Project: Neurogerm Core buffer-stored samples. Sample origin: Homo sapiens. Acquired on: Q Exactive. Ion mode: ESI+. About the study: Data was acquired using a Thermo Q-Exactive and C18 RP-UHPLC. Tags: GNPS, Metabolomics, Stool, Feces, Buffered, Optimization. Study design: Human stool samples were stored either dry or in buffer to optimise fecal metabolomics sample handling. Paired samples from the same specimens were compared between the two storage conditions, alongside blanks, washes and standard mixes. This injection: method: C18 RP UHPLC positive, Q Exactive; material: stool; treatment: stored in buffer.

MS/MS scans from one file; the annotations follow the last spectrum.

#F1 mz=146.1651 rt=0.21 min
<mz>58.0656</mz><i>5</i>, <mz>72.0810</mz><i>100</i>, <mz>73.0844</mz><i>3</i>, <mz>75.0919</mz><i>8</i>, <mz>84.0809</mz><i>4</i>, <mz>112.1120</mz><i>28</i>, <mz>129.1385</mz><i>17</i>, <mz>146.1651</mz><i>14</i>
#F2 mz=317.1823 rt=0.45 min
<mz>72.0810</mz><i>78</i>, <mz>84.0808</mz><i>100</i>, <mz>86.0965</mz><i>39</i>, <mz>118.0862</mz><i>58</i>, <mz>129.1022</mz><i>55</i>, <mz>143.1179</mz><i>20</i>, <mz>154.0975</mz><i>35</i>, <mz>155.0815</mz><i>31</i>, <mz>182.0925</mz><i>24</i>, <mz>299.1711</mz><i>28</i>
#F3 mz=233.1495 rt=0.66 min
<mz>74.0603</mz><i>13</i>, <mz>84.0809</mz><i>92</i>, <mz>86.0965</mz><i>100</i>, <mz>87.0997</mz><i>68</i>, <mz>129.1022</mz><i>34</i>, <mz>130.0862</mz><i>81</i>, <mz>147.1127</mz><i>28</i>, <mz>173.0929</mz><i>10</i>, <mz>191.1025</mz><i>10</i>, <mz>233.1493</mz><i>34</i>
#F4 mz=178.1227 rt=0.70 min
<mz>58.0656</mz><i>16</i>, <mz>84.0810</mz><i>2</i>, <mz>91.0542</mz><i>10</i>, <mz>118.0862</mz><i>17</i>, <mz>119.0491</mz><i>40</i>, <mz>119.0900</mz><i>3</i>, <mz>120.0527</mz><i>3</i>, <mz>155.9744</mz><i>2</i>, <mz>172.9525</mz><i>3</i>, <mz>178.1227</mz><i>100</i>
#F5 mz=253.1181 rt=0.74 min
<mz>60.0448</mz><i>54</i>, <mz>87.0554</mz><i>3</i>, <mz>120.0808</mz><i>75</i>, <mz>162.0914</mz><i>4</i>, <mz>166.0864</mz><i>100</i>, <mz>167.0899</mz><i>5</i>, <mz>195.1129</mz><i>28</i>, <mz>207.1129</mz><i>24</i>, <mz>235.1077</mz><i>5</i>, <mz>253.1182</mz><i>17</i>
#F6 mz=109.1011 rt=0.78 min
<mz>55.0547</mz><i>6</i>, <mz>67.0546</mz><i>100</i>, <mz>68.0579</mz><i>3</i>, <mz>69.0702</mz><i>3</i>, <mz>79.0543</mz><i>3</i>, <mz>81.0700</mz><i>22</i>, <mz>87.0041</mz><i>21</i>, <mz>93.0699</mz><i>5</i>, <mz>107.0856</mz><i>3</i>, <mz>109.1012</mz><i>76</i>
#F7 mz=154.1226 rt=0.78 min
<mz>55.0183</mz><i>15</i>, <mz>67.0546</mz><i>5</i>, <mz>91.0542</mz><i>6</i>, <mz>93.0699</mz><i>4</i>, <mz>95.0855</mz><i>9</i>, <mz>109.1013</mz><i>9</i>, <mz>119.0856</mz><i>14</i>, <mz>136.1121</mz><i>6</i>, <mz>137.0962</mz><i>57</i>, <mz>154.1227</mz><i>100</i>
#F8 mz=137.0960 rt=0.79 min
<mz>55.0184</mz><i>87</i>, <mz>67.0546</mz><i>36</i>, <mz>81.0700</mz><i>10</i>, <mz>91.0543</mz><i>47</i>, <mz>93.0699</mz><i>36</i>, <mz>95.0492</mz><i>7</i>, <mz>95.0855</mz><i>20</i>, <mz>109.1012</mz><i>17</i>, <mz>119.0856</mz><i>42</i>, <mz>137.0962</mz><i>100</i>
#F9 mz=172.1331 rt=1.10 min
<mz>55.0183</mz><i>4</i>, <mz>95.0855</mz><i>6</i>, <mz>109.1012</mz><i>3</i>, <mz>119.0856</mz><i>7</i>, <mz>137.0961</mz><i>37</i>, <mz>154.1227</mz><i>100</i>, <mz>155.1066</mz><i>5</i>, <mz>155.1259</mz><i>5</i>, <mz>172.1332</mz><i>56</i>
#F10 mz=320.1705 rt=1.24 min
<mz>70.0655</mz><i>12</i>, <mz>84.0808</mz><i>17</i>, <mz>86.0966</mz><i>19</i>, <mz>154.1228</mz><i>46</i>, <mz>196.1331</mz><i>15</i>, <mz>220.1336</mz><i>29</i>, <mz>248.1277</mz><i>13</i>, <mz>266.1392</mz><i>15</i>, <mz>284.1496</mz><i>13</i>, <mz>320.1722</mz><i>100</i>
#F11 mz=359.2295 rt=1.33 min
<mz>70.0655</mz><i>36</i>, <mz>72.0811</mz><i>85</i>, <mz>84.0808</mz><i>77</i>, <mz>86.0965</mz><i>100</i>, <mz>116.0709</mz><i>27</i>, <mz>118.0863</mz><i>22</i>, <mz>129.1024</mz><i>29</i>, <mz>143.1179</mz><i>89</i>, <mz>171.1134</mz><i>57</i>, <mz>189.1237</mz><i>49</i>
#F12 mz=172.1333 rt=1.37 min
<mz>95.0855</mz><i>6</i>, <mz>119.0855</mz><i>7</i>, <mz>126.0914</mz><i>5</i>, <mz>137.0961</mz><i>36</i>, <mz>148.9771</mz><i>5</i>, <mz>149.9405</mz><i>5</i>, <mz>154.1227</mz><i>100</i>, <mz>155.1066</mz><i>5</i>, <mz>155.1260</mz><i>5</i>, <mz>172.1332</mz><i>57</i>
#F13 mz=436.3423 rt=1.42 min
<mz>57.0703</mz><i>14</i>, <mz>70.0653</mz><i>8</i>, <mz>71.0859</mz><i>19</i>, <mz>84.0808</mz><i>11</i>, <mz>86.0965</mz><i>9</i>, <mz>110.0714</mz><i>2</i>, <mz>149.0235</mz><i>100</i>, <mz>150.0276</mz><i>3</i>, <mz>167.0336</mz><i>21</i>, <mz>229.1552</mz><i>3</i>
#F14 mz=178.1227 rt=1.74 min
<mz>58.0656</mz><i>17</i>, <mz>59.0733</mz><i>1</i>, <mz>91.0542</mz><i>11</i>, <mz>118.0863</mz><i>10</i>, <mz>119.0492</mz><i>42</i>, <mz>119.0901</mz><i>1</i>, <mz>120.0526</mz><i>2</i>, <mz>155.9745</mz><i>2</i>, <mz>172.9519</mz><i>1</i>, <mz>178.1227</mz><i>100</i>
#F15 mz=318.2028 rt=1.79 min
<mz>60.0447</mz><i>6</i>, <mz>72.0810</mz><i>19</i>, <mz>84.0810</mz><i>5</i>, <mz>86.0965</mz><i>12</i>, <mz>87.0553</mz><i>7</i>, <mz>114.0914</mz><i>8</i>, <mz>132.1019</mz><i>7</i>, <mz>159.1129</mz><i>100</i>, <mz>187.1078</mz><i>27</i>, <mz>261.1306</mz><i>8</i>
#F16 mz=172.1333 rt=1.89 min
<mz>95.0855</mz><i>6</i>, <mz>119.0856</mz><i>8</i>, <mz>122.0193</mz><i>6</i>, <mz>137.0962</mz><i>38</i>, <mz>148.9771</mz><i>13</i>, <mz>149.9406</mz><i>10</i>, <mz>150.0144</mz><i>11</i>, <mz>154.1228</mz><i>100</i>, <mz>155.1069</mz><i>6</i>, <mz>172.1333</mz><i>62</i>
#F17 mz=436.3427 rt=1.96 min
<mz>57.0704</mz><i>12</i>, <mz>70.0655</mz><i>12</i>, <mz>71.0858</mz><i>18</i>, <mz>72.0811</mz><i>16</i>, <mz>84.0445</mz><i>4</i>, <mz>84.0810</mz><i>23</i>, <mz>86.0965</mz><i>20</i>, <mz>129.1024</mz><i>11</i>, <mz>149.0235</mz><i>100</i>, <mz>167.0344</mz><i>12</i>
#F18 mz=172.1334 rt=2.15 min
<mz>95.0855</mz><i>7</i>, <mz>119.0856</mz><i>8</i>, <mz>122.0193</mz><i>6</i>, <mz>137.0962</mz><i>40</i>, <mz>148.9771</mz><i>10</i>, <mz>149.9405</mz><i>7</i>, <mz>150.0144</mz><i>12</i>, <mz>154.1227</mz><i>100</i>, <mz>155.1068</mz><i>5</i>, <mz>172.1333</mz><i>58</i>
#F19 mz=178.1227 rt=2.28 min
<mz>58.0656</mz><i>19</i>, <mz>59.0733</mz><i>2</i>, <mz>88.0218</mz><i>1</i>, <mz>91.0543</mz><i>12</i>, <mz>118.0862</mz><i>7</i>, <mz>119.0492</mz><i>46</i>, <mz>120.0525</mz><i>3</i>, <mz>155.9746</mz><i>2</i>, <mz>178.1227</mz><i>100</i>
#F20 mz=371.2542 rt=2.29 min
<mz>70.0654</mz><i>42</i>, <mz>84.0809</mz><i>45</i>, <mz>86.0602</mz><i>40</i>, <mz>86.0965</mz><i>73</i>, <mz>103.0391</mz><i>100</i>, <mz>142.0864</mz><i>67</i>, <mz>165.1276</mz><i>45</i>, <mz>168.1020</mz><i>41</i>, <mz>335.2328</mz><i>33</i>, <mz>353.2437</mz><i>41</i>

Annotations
F1 (146.1651): Level 2: spermidine | C7H19N3 | [M+H]+ | NCCCCNCCCN.
Assigned peaks: 146.1651 C7H20N3+ (precursor); 129.1385 C7H17N2+ (NH3 lost); 75.0919 C3H11N2+ (C4H9N lost); 72.0810 C4H10N+ (*CCCCN); 58.0656 C3H8N+ (C4H12N2 lost)
F2 (317.1823): Ion C13H25N4O5+, likely [M+H]+ of C13H24N4O5; structure open. (p = 0.99).
Possible structures for C13H24N4O5 [M+H]+ (probability): Gln-Ala-Val, CC(NC(=O)C(N)CCC(N)=O)C(=O)NC(C(=O)O)C(C)C, p=49%; other, p=51%
Assigned peaks: 299.1711 C13H23N4O4+ (H2O lost); 182.0925 C8H12N3O2+; 155.0815 C7H11N2O2+; 154.0975 C7H12N3O+; 143.1179 C7H15N2O+; 129.1022 C6H13N2O+; 118.0862 C5H12NO2+; 86.0965 C5H12N+; 84.0808 C5H10N+; 72.0810 C4H10N+
F3 (233.1495): Ion C10H21N2O4+, likely [M+H]+ of C10H20N2O4; structure open. Class: Carboxylic acids and derivatives.
Assigned peaks: 233.1493 C10H21N2O4+ (precursor); 191.1025 C7H15N2O4+ (C3H6 lost); 173.0929 C7H13N2O3+ (C3H8O lost); 147.1127 C6H15N2O2+ (C4H6O2 lost); 130.0862 C6H12NO2+; 129.1022 C6H13N2O+; 86.0965 C5H12N+; 84.0809 C5H10N+; 74.0603 C3H8NO+
F4 (178.1227): Composition C11H16NO+; not identified further.
Possible structures for C11H16NO [M]+ (probability): (3-formylphenyl)methyl-trimethylazanium, C[N+](C)(C)Cc1cccc(C=O)c1, p=34%; (2-formylphenyl)methyl-trimethylazanium, C[N+](C)(C)Cc1ccccc1C=O, p=27%; trimethyl(phenacyl)azanium, C[N+](C)(C)CC(=O)c1ccccc1, p=16%; (4-formylphenyl)methyl-trimethylazanium, C[N+](C)(C)Cc1ccc(C=O)cc1, p=4%; other, p=19%
Assigned peaks: 178.1227 C11H16NO+ (precursor); 119.0491 C8H7O+ (C3H9N lost); 91.0542 C7H7+ (C4H9NO lost); 84.0810 C5H10N+ (C6H6O lost); 58.0656 C3H8N+
F5 (253.1181): [M+H]+ of Ser-phe (C12H16N2O4); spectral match. NC(CO)C(=O)NC(Cc1ccccc1)C(=O)O Regioisomers cannot be ruled out by MS2. Compound class: Organic acids and derivatives / Carboxylic acids and derivatives.
Assigned peaks: 253.1182 C12H17N2O4+ (precursor); 235.1077 C12H15N2O3+ (H2O lost); 207.1129 C11H15N2O2+ (CH2O2 lost); 195.1129 C10H15N2O2+ (C2H2O2 lost); 166.0864 C9H12NO2+ (*NC(Cc1ccccc1)C(=O)O); 162.0914 C10H12NO+ (C2H5NO3 lost); 120.0808 C8H10N+ phenylalanine immonium; 87.0554 C3H7N2O+; 60.0448 C2H6NO+
F6 (109.1011): Composition C8H13+; not identified further.
Assigned peaks: 109.1012 C8H13+ (precursor); 93.0699 C7H9+ (CH4 lost); 81.0700 C6H9+ (C2H4 lost); 67.0546 C5H7+ (C3H6 lost); 55.0547 C4H7+ (C4H6 lost)
F7 (154.1226): Composition C9H16NO+; not identified further. (p = 1.00).
Assigned peaks: 154.1227 C9H16NO+ (precursor); 137.0962 C9H13O+ (NH3 lost); 136.1121 C9H14N+ (H2O lost); 119.0856 C9H11+ (H2O + NH3 lost); 109.1013 C8H13+ (CH3NO lost); 95.0855 C7H11+ (C2H5NO lost); 93.0699 C7H9+ (C2H7NO lost); 91.0542 C7H7+ (C2H9NO lost); 67.0546 C5H7+ (C4H9NO lost); 55.0183 C3H3O+ (C6H13N lost)
F8 (137.0960): Composition C9H13O+; not identified further. (p = 0.99).
Assigned peaks: 137.0962 C9H13O+ (precursor); 119.0856 C9H11+ (H2O lost); 109.1012 C8H13+ (CO lost); 95.0855 C7H11+ (C2H2O lost); 95.0492 C6H7O+ (C3H6 lost); 93.0699 C7H9+ (C2H4O lost); 91.0543 C7H7+ (C2H6O lost); 81.0700 C6H9+ (C3H4O lost); 67.0546 C5H7+ (C4H6O lost); 55.0184 C3H3O+ (C6H10 lost)
F9 (172.1331): Putatively gabapentin (C9H17NO2, [M+H]+): NCC1(CC(=O)O)CCCCC1. Class: Organic acids and derivatives > Carboxylic acids and derivatives.
Assigned peaks: 172.1332 C9H18NO2+ (precursor); 155.1066 C9H15O2+ (NH3 lost); 154.1227 C9H16NO+ (H2O lost); 137.0961 C9H13O+ (H2O + NH3 lost); 119.0856 C9H11+ (2 H2O + NH3 lost); 109.1012 C8H13+ (CH5NO2 lost); 95.0855 C7H11+ (C2H7NO2 lost); 55.0183 C3H3O+
F10 (320.1705): Ion C14H26NO7+, likely [M+H]+ of C14H25NO7; structure open.
Possible structures for C14H25NO7 [M+H]+ (probability): O=C(O)CC1(CNCC(O)C(O)C(O)C(=O)O)CCCCC1 (in silico), p=6%; O=C(O)CC1(CNC(=O)C(O)C(O)C(O)CO)CCCCC1 (in silico), p=5%; other, p=89%
Assigned peaks: 320.1722 C14H26NO7+ (precursor); 284.1496 C14H22NO5+ (2 H2O lost); 266.1392 C14H20NO4+ (3 H2O lost); 248.1277 C14H18NO3+ (H8O4 lost); 220.1336 C13H18NO2+; 196.1331 C11H18NO2+; 154.1228 C9H16NO+; 86.0966 C5H12N+; 84.0808 C5H10N+; 70.0655 C4H8N+
F11 (359.2295): Ion C16H31N4O5+, likely [M+H]+ of C16H30N4O5; structure open. Class: Polypeptides. (p = 0.94).
Possible structures for C16H30N4O5 [M+H]+ (probability): CCC(C)C(N)C(=O)NCC(=O)NC(C(=O)NC(C)C(=O)O)C(C)C (in silico), p=15%; CC(C)CC(N)C(=O)NCC(=O)NC(C(=O)NC(C)C(=O)O)C(C)C (in silico), p=3%; other, p=82%
Assigned peaks: 189.1237 C8H17N2O3+; 171.1134 C8H15N2O2+; 143.1179 C7H15N2O+; 129.1024 C6H13N2O+; 118.0863 C5H12NO2+; 116.0709 C5H10NO2+; 86.0965 C5H12N+; 84.0808 C5H10N+; 72.0811 C4H10N+; 70.0655 C4H8N+
F12 (172.1333): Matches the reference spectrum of gabapentin. Formula C9H17NO2, ion [M+H]+, structure NCC1(CC(=O)O)CCCCC1. Class: Carboxylic acids and derivatives.
Assigned peaks: 172.1332 C9H18NO2+ (precursor); 155.1066 C9H15O2+ (NH3 lost); 154.1227 C9H16NO+ (H2O lost); 137.0961 C9H13O+ (H2O + NH3 lost); 119.0855 C9H11+ (2 H2O + NH3 lost); 95.0855 C7H11+ (C2H7NO2 lost)
F13 (436.3423): Ion C26H46NO4+, likely [M+NH4]+ of C26H42O4; structure open. Class: Benzene and substituted derivatives. (p = 0.99).
Assigned peaks: 167.0336 C8H7O4+; 149.0235 C8H5O3+; 71.0859 C5H11+; 57.0703 C4H9+
F14 (178.1227): Composition C11H16NO+; not identified further. (p = 1.00).
Possible structures for C11H16NO [M]+ (probability): (3-formylphenyl)methyl-trimethylazanium, C[N+](C)(C)Cc1cccc(C=O)c1, p=34%; (2-formylphenyl)methyl-trimethylazanium, C[N+](C)(C)Cc1ccccc1C=O, p=27%; trimethyl(phenacyl)azanium, C[N+](C)(C)CC(=O)c1ccccc1, p=16%; (4-formylphenyl)methyl-trimethylazanium, C[N+](C)(C)Cc1ccc(C=O)cc1, p=4%; other, p=19%
Assigned peaks: 178.1227 C11H16NO+ (precursor); 119.0492 C8H7O+ (C3H9N lost); 91.0542 C7H7+ (C4H9NO lost); 58.0656 C3H8N+
F15 (318.2028): Ion C14H28N3O5+, likely [M+H]+ of C14H27N3O5; structure open. Class: Carboxylic acids and derivatives.
Possible structures for C14H27N3O5 [M+H]+ (probability): Ser-Val-Leu, CC(C)CC(NC(=O)C(NC(=O)C(N)CO)C(C)C)C(=O)O, p=15%; Ser-Val-Ile, CCC(C)C(NC(=O)C(NC(=O)C(N)CO)C(C)C)C(=O)O, p=12%; other, p=73%
Assigned peaks: 187.1078 C8H15N2O3+; 159.1129 C7H15N2O2+; 132.1019 C6H14NO2+; 114.0914 C6H12NO+; 87.0553 C3H7N2O+; 86.0965 C5H12N+; 84.0810 C5H10N+; 72.0810 C4H10N+; 60.0447 C2H6NO+
F16 (172.1333): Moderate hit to gabapentin, NCC1(CC(=O)O)CCCCC1; C9H17NO2 as [M+H]+. The formula is firmer than the structure.
Assigned peaks: 172.1333 C9H18NO2+ (precursor); 155.1069 C9H15O2+ (NH3 lost); 154.1228 C9H16NO+ (H2O lost); 137.0962 C9H13O+ (H2O + NH3 lost); 119.0856 C9H11+ (2 H2O + NH3 lost); 95.0855 C7H11+ (C2H7NO2 lost)
F17 (436.3427): Composition C26H46NO4+; not identified further. Class: Benzene and substituted derivatives. (p = 0.99).
Assigned peaks: 167.0344 C8H7O4+; 149.0235 C8H5O3+; 71.0858 C5H11+; 57.0704 C4H9+
F18 (172.1334): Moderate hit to gabapentin, NCC1(CC(=O)O)CCCCC1; C9H17NO2 as [M+H]+. The formula is firmer than the structure.
Assigned peaks: 172.1333 C9H18NO2+ (precursor); 155.1068 C9H15O2+ (NH3 lost); 154.1227 C9H16NO+ (H2O lost); 137.0962 C9H13O+ (H2O + NH3 lost); 119.0856 C9H11+ (2 H2O + NH3 lost); 95.0855 C7H11+ (C2H7NO2 lost)
F19 (178.1227): Composition C11H16NO+; not identified further. Class: Benzene and substituted derivatives. (p = 1.00).
Possible structures for C11H16NO [M]+ (probability): (3-formylphenyl)methyl-trimethylazanium, C[N+](C)(C)Cc1cccc(C=O)c1, p=34%; (2-formylphenyl)methyl-trimethylazanium, C[N+](C)(C)Cc1ccccc1C=O, p=27%; trimethyl(phenacyl)azanium, C[N+](C)(C)CC(=O)c1ccccc1, p=16%; (4-formylphenyl)methyl-trimethylazanium, C[N+](C)(C)Cc1ccc(C=O)cc1, p=4%; other, p=19%
Assigned peaks: 178.1227 C11H16NO+ (precursor); 119.0492 C8H7O+ (C3H9N lost); 91.0543 C7H7+ (C4H9NO lost); 58.0656 C3H8N+
F20 (371.2542): Tentative composition C19H35N2O5+.
Assigned peaks: 353.2437 C19H33N2O4+ (H2O lost); 335.2328 C19H31N2O3+ (2 H2O lost); 168.1020 C9H14NO2+; 165.1276 C11H17O+; 142.0864 C7H12NO2+; 103.0391 C4H7O3+; 86.0965 C5H12N+; 86.0602 C4H8NO+; 84.0809 C5H10N+; 70.0654 C4H8N+
